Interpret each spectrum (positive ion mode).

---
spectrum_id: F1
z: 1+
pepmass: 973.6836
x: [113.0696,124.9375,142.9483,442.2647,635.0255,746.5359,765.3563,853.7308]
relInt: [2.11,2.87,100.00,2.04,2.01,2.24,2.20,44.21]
No confident match or formula.

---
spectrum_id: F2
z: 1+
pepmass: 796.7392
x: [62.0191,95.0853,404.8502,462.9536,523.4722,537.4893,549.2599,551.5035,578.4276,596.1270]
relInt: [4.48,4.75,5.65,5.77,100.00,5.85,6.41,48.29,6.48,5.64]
ion: [null,"C7H11+",null,null,"C33H63O4+","C34H65O4+",null,"C35H67O4+",null,null]
Level 3: TG 46:0 | C49H94O6 | [M+NH4]+. Only the total of carbons and double bonds is known.

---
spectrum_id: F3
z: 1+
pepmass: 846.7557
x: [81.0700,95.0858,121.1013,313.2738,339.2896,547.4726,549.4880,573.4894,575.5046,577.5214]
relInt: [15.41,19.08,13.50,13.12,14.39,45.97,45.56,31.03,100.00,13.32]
ion: ["C6H9+","C7H11+","C9H13+","C19H37O3+","C21H39O3+","C35H63O4+","C35H65O4+","C37H65O4+","C37H67O4+","C37H69O4+"]
triacylglycerol; TG 50:3; C53H96O6; [M+NH4]+.

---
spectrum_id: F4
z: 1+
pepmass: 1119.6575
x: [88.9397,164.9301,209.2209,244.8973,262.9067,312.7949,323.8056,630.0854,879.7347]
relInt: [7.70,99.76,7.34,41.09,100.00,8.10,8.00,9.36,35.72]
Unknown.

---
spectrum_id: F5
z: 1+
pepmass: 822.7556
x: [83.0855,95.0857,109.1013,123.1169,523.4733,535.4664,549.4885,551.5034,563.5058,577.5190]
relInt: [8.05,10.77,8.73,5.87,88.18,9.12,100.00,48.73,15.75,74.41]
ion: ["C6H11+","C7H11+","C8H13+","C9H15+","C33H63O4+",null,"C35H65O4+","C35H67O4+","C36H67O4+","C37H69O4+"]
triacylglycerol; TG 48:1; C51H96O6; [M+NH4]+. Only the total of carbons and double bonds is known.

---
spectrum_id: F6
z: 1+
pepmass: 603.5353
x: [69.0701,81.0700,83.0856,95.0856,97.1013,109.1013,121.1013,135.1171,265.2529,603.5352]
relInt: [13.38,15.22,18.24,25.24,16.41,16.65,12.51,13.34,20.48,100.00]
ion: ["C5H9+","C6H9+","C6H11+","C7H11+","C7H13+","C8H13+","C9H13+","C10H15+","C18H33O+","C39H71O4+ precursor"]
Composition C39H71O4+; not identified further. Likely class: Glycerolipids.

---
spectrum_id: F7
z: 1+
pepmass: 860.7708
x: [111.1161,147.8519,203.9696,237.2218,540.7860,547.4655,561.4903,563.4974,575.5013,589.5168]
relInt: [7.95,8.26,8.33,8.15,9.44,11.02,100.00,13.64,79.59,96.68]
ion: ["C8H15+",null,null,"C16H29O+",null,null,"C36H65O4+",null,"C37H67O4+","C38H69O4+"]
[M+NH4]+ of TG 51:3, C54H98O6 (rule-based lipid annotation). Only the total of carbons and double bonds is known.

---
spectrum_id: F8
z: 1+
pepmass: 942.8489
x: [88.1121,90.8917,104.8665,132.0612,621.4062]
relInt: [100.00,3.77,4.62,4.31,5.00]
Composition C60H112NO6+; not identified further. Likely class: Glycerolipids.

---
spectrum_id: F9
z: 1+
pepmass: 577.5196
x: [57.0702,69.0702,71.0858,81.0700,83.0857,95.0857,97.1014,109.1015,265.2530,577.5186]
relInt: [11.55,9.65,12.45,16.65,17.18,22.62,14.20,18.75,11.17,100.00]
ion: ["C4H9+","C5H9+","C5H11+","C6H9+","C6H11+","C7H11+","C7H13+","C8H13+","C18H33O+","C37H69O4+ precursor"]
Composition C37H69O4+; not identified further. Likely class: Glycerolipids.

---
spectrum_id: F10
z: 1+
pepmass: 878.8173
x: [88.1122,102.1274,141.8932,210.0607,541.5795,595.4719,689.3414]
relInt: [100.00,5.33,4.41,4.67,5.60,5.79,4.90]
Composition C55H108NO6+; not identified further.

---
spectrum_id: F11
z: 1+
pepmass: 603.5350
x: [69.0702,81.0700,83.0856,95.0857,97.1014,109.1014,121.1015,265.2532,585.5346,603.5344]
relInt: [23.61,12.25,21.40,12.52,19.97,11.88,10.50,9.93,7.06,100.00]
ion: ["C5H9+","C6H9+","C6H11+","C7H11+","C7H13+","C8H13+","C9H13+","C18H33O+",null,"C39H71O4+ precursor"]
C39H71O4+; most likely C39H72O5 as [M+H-H2O]+. No structure assigned. Likely class: Glycerolipids.

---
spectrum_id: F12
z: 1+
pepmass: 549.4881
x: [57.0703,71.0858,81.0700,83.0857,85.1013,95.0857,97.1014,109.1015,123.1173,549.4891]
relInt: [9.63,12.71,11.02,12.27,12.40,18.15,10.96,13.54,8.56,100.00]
ion: ["C4H9+","C5H11+","C6H9+","C6H11+","C6H13+","C7H11+","C7H13+","C8H13+","C9H15+","C35H65O4+ precursor"]
Composition C35H65O4+; not identified further. Likely class: Glycerolipids.

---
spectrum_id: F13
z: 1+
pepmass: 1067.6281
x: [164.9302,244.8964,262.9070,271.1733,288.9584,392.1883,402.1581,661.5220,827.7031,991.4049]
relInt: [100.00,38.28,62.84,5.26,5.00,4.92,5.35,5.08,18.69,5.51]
No annotation.

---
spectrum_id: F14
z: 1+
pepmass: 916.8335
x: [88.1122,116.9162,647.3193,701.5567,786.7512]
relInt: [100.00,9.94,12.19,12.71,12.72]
ion: [null,null,null,null,"C55H96NO+ loss of C3H14O5"]
Composition C58H110NO6+; not identified further.

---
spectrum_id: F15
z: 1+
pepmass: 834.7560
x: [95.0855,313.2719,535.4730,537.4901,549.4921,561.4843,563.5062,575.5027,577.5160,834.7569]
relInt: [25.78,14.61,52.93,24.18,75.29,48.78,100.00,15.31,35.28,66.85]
ion: ["C7H11+",null,"C34H63O4+","C34H65O4+",null,null,"C36H67O4+","C37H67O4+",null,"C52H100NO6+ precursor"]
Level 3: TG 49:2 | C52H96O6 | [M+NH4]+. Sum composition; the individual chains are not resolved.

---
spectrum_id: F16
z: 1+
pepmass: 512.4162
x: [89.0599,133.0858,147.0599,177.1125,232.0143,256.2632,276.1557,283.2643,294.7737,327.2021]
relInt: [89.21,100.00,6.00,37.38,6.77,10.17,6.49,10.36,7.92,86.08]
ion: ["C4H9O2+","C6H13O3+",null,"C8H17O4+",null,"C16H34NO+",null,null,null,"C14H31O8+ loss of C12H27N"]
C26H58NO8+; most likely C26H54O8 as [M+NH4]+. No structure assigned. Likely class: Organooxygen compounds.
Chance of each structure for C26H54O8 [M+NH4]+: Dodecylheptaglycol, CCCCCCCCCCCCOCCOCCOCCOCCOCCOCCOCCO: 30%; CCCCCCCCCCC(C)OCCOCCOCCOCCOCCOCCOCCO (in silico): 5%; none of these: 65%

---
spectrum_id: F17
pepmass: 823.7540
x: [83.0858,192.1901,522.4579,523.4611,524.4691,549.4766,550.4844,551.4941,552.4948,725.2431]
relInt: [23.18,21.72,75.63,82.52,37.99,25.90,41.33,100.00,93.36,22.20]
Unassigned.

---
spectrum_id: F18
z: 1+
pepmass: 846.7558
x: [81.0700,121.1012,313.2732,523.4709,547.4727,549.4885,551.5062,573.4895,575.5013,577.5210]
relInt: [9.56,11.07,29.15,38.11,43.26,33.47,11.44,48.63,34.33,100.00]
ion: ["C6H9+","C9H13+","C19H37O3+","C33H63O4+","C35H63O4+","C35H65O4+","C35H67O4+","C37H65O4+","C37H67O4+","C37H69O4+"]
[M+NH4]+ of TG 50:3, C53H96O6 (rule-based lipid annotation). Sum composition; the individual chains are not resolved.

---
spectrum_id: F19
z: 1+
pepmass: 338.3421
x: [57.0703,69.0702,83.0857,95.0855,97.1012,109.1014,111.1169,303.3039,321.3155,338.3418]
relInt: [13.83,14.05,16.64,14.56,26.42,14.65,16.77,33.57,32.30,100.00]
ion: ["C4H9+","C5H9+","C6H11+","C7H11+","C7H13+","C8H13+","C8H15+","C22H39+ loss of H2O + NH3","C22H41O+ loss of NH3","C22H44NO+ precursor"]
C22H44NO+; most likely C22H43NO as [M+H]+. No structure assigned. Likely class: Fatty Acyls.

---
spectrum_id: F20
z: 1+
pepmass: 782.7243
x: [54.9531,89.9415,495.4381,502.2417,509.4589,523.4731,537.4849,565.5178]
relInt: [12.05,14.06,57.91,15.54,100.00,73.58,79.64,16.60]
ion: [null,null,null,null,"C32H61O4+","C33H63O4+",null,"C36H69O4+"]
[M+NH4]+ of TG 45:0, C48H92O6 (rule-based lipid annotation). Only the total of carbons and double bonds is known.

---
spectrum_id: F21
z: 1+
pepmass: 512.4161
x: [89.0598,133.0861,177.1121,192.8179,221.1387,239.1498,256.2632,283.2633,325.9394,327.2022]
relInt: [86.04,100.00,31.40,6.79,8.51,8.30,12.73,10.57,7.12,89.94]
ion: ["C4H9O2+","C6H13O3+","C8H17O4+",null,"C10H21O5+","C10H23O6+","C16H34NO+",null,null,"C14H31O8+ loss of C12H27N"]
C26H58NO8+; most likely C26H54O8 as [M+NH4]+. No structure assigned. Likely class: Organooxygen compounds.
Chance of each structure for C26H54O8 [M+NH4]+: Dodecylheptaglycol, CCCCCCCCCCCCOCCOCCOCCOCCOCCOCCOCCO: 30%; CCCCCCCCCCC(C)OCCOCCOCCOCCOCCOCCOCCO (in silico): 5%; none of these: 65%

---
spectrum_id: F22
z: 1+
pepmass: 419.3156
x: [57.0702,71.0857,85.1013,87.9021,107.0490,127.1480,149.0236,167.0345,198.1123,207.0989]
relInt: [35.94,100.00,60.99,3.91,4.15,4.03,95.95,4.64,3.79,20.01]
ion: ["C4H9+","C5H11+","C6H13+",null,"C7H7O+","C9H19+","C8H5O3+","C8H7O4+",null,null]
Precursor ion composition C26H43O4+; no structure assigned.

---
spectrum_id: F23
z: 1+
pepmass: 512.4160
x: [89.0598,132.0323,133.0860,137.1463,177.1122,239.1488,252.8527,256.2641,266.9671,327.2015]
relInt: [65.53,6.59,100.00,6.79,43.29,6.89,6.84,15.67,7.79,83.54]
ion: ["C4H9O2+",null,"C6H13O3+",null,"C8H17O4+","C10H23O6+",null,"C16H34NO+",null,"C14H31O8+ loss of C12H27N"]
C26H58NO8+; most likely C26H54O8 as [M+NH4]+. No structure assigned. Likely class: Organooxygen compounds.
Chance of each structure for C26H54O8 [M+NH4]+: Dodecylheptaglycol, CCCCCCCCCCCCOCCOCCOCCOCCOCCOCCOCCO: 30%; CCCCCCCCCCC(C)OCCOCCOCCOCCOCCOCCOCCO (in silico): 5%; none of these: 65%

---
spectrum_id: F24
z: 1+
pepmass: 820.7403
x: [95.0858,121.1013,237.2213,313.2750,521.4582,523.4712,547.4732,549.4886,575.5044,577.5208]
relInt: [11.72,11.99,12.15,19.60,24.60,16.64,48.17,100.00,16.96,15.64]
ion: ["C7H11+","C9H13+","C16H29O+","C19H37O3+","C33H61O4+","C33H63O4+","C35H63O4+","C35H65O4+","C37H67O4+","C37H69O4+"]
Lipid: TG 48:2 (C51H94O6, [M+NH4]+). Sum composition; the individual chains are not resolved.

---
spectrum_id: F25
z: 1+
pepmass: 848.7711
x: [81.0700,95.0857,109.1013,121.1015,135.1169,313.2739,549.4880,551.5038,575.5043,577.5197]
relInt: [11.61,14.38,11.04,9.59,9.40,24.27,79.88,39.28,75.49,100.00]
ion: ["C6H9+","C7H11+","C8H13+","C9H13+","C10H15+","C19H37O3+","C35H65O4+","C35H67O4+","C37H67O4+","C37H69O4+"]
Lipid: TG 50:2 (C53H98O6, [M+NH4]+).

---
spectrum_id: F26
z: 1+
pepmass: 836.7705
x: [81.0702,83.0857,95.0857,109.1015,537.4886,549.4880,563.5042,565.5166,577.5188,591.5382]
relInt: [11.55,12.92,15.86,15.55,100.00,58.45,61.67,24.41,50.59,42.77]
ion: ["C6H9+","C6H11+","C7H11+","C8H13+","C34H65O4+","C35H65O4+","C36H67O4+",null,"C37H69O4+","C38H71O4+"]
triacylglycerol; TG 49:1; C52H98O6; [M+NH4]+.

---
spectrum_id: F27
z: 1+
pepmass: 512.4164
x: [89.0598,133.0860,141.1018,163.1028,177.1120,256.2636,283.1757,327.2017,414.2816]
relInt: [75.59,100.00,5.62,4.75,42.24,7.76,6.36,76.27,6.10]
ion: ["C4H9O2+","C6H13O3+",null,null,"C8H17O4+","C16H34NO+","C12H27O7+","C14H31O8+ loss of C12H27N",null]
C26H58NO8+; most likely C26H54O8 as [M+NH4]+. No structure assigned. Likely class: Organooxygen compounds.
Chance of each structure for C26H54O8 [M+NH4]+: Dodecylheptaglycol, CCCCCCCCCCCCOCCOCCOCCOCCOCCOCCOCCO: 30%; CCCCCCCCCCC(C)OCCOCCOCCOCCOCCOCCOCCO (in silico): 5%; none of these: 65%

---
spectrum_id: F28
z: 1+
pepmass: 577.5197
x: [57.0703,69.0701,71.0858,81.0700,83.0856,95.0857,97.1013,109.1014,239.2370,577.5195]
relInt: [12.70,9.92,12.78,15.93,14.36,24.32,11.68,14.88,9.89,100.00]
ion: ["C4H9+","C5H9+","C5H11+","C6H9+","C6H11+","C7H11+","C7H13+","C8H13+","C16H31O+","C37H69O4+ precursor"]
Composition C37H69O4+; not identified further. Likely class: Glycerolipids.

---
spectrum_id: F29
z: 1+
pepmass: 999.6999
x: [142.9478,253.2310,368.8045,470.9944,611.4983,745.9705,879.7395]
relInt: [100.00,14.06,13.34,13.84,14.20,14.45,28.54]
Not annotated.

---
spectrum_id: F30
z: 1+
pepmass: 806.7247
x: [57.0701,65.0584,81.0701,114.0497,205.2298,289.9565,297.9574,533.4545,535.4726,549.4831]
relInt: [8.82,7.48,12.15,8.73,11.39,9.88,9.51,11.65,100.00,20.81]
ion: ["C4H9+",null,"C6H9+",null,null,null,null,"C34H61O4+","C34H63O4+",null]
C50H96NO6+; most likely C50H92O6 as [M+NH4]+. No structure assigned. Likely class: Glycerolipids.

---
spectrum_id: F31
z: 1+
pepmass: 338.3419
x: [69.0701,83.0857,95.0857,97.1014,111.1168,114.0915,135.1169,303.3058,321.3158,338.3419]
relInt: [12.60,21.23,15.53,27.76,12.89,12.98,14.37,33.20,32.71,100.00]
ion: ["C5H9+","C6H11+","C7H11+","C7H13+","C8H15+","C6H12NO+","C10H15+","C22H39+ loss of H2O + NH3","C22H41O+ loss of NH3","C22H44NO+ precursor"]
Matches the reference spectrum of FA 22:1 amide: C22H43NO, ion [M+H]+.

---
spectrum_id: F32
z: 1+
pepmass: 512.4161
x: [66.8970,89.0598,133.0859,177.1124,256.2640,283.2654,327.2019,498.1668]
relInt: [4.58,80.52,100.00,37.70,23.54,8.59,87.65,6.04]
ion: [null,"C4H9O2+","C6H13O3+","C8H17O4+","C16H34NO+",null,"C14H31O8+ loss of C12H27N",null]
Composition C26H58NO8+; not identified further. Likely class: Organooxygen compounds.

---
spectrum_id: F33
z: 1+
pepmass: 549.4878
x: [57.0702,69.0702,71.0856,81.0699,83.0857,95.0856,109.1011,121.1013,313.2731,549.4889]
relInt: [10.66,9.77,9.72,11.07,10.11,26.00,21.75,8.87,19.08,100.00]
ion: ["C4H9+","C5H9+","C5H11+","C6H9+","C6H11+","C7H11+","C8H13+","C9H13+","C19H37O3+","C35H65O4+ precursor"]
Ion formula probably C35H65O4+.

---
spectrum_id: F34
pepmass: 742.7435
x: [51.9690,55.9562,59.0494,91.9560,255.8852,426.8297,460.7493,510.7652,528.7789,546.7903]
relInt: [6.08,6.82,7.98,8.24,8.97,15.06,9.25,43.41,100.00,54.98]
No annotation.

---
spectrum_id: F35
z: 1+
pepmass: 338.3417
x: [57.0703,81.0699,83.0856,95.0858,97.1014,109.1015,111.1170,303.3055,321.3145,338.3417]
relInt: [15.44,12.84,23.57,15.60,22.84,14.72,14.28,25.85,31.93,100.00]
ion: ["C4H9+","C6H9+","C6H11+","C7H11+","C7H13+","C8H13+","C8H15+","C22H39+ loss of H2O + NH3","C22H41O+ loss of NH3","C22H44NO+ precursor"]
Lipid FA 22:1 amide (C22H43NO, [M+H]+), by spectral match. The chain is known only by its carbons and double bonds. Belongs to fatty acid amide.

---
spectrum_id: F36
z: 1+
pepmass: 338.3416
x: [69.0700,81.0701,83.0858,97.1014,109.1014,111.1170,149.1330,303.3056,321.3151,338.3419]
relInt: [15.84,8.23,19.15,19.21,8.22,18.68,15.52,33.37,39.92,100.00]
ion: ["C5H9+","C6H9+","C6H11+","C7H13+","C8H13+","C8H15+","C11H17+ loss of C11H27NO","C22H39+ loss of H2O + NH3","C22H41O+ loss of NH3","C22H44NO+ precursor"]
C22H44NO+; most likely C22H43NO as [M+H]+. No structure assigned.

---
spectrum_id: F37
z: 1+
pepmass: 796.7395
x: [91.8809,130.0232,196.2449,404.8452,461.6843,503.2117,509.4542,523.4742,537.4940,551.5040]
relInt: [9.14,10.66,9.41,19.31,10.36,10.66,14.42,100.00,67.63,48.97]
ion: [null,null,null,null,null,null,null,"C33H63O4+",null,"C35H67O4+"]
[M+NH4]+ of TG 46:0, C49H94O6 (rule-based lipid annotation). Only the total of carbons and double bonds is known.

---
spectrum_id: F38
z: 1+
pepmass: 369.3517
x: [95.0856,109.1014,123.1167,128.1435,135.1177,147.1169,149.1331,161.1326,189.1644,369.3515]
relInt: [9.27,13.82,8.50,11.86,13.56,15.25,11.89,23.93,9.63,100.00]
ion: ["C7H11+","C8H13+","C9H15+",null,"C10H15+","C11H15+","C11H17+","C12H17+","C14H21+ loss of C13H24","C27H45+ precursor"]
Composition C27H45+; not identified further. Likely class: Steroids and steroid derivatives.

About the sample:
Sample origin: Homo sapiens
Acquired on: Thermo Q Exactive Orbitrap
This injection: strain: 22Rv1; genotype: wild type control; extract: butanol-methanol 1:1; material: prostate cancer cells; condition: 22rv1_CTL; chromatography: Reversed phase; Acquity CSH C18 (100 x 2.1mm, 1.7um)
Study: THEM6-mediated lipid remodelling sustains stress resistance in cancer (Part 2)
